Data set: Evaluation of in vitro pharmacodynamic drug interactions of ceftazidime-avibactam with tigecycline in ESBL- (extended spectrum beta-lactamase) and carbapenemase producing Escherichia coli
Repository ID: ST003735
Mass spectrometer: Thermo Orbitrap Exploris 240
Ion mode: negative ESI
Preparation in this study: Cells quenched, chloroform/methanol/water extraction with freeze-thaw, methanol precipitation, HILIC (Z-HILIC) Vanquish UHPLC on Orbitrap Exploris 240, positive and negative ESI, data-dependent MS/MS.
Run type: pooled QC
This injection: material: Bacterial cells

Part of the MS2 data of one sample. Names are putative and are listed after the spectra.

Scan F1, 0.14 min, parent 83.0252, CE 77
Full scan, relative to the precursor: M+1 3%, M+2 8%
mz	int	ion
40.0067	4
40.0194	6	C2H2N-
41.0146	30
41.9986	10	CNO-
65.0144	2	C3HN2-
68.0017	4	C2N2O-•
83.0253	100	C3H3N2O- precursor
Scan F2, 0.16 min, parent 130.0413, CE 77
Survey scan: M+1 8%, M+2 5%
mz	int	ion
41.0146	3
53.9702	4
64.0070	8	C3N2-•
65.0147	35	C3HN2-
88.0195	8
89.0149	11
103.0303	5
130.0412	100	C7H4N3- precursor
Scan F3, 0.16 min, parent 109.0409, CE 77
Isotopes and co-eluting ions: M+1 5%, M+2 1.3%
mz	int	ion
40.0193	9	C2H2N-
41.9986	12	CNO-
50.0037	13	C3N-
58.0299	13
65.0146	6	C3HN2-
65.9985	2
67.0303	100	C3H3N2-
68.0143	5	C3H2NO-
82.0300	25	C4H4NO-
109.0410	72	C5H5N2O- precursor
Scan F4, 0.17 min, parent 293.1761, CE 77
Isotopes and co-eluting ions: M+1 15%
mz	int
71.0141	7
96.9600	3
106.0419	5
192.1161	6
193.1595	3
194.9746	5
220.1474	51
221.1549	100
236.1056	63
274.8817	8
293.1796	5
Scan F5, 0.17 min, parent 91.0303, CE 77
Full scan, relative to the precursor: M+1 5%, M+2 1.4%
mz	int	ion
40.0192	8
50.0037	36	C3N-
64.0068	11	C3N2-•
64.0193	11	C4H2N-
91.0303	100	C5H3N2- precursor
Scan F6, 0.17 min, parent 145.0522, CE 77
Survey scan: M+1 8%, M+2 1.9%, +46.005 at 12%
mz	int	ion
41.9542	4
65.0150	6	C3HN2-
68.9095	4
91.0309	5	C5H3N2-
104.0259	5
118.0413	100	C6H4N3-
145.0518	67	C7H5N4- precursor
Scan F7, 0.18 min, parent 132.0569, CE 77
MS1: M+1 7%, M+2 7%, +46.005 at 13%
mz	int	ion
40.0194	11	C2H2N-
41.0145	6
50.0039	17	C3N-
64.0195	9	C4H2N-
64.0833	3
65.0148	18	C3HN2-
67.0303	54	C3H3N2-
77.0149	4	C4HN2-
81.0461	15
82.9757	3
91.0304	71	C5H3N2-
105.0462	25	C6H5N2-
132.0570	100	C7H6N3- precursor
Scan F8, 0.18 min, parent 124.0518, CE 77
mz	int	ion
41.0146	100
41.9987	8	CNO-
65.0146	5	C3HN2-
66.0099	6
71.9034	5
82.0300	18	C4H4NO-
82.0412	29	C3H4N3-
124.0516	21	C5H6N3O- precursor
Scan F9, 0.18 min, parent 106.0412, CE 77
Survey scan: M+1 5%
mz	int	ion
41.0146	52
64.0069	1
64.0194	8	C4H2N-
65.0146	10	C3HN2-
106.0413	100	C5H4N3- precursor
Scan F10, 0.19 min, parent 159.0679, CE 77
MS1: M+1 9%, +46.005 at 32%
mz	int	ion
65.0147	100	C3HN2-
90.0102	24	C4N3-
91.0305	31	C5H3N2-
106.0412	37	C5H4N3-
118.0417	55	C6H4N3-
119.0493	37	C6H5N3-•
123.9026	73
132.0572	99	C7H6N3-
159.0675	88	C8H7N4- precursor
Scan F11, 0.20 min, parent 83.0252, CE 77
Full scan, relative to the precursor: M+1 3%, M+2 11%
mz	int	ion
40.0067	4
40.0194	5	C2H2N-
41.0146	30
41.9986	11	CNO-
68.0019	4	C2N2O-•
81.1145	1
83.0252	100	C3H3N2O- precursor
Scan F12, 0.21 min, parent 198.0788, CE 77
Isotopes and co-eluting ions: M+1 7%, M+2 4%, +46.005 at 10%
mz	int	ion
65.0147	100	C3HN2-
107.0364	99	C4H3N4-
107.0448	85
156.0580	40
171.0685	60	C9H7N4-
179.9850	53
198.0785	32	C10H8N5- precursor

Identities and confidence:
F1 (83.0252): Ion formula C3H3N2O-; adduct and structure open.
F2 (130.0413): Ion formula C7H4N3-; adduct and structure open. (p = 1.00)
F3 (109.0409): Ion formula C5H5N2O-; adduct and structure open.
F4 (293.1761): Unassigned.
F5 (91.0303): Ion formula C5H3N2-; adduct and structure open.
F6 (145.0522): Ion C7H5N4-, likely [M-H]- of C7H6N4; structure open.
F7 (132.0569): Ion formula C7H6N3-; adduct and structure open.
F8 (124.0518): Ion C5H6N3O-, likely [M-H]- of C5H7N3O; structure open.
Ranked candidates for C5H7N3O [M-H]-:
- 0.06 CC1=NC(=N)NC(=O)C1 (in silico)
- 0.04 6-amino-2-imino-3H-pyridin-4-ol, N=C1CC(O)=CC(N)=N1
- 0.90 something else
F9 (106.0412): Ion formula C5H4N3-; adduct and structure open. (p = 1.00)
F10 (159.0679): Ion C8H7N4-, likely [M-H]- of C8H8N4; structure open. (p = 0.97)
F11 (83.0252): Ion formula C3H3N2O-; adduct and structure open.
F12 (198.0788): Ion C10H8N5-, likely [M-H]- of C10H9N5; structure open. (p = 0.92)
